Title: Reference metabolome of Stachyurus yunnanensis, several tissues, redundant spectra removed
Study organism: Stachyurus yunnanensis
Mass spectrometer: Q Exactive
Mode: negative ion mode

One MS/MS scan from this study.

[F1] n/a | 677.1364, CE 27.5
- above 20% of base peak: 163.0251 [C5H7O6-]	145.0145 [C5H5O5-]
- below 20%: 99.0089 [C4H3O3-]	117.0195 [C4H5O4-]	205.0358 [C7H9O7-]	309.0616 [C14H13O8-]	119.0501 [C8H7O-]	300.9977	101.0247	59.0137	169.0139	83.0138	125.0246	135.0455
Call: Tentative composition C30H29O18-.
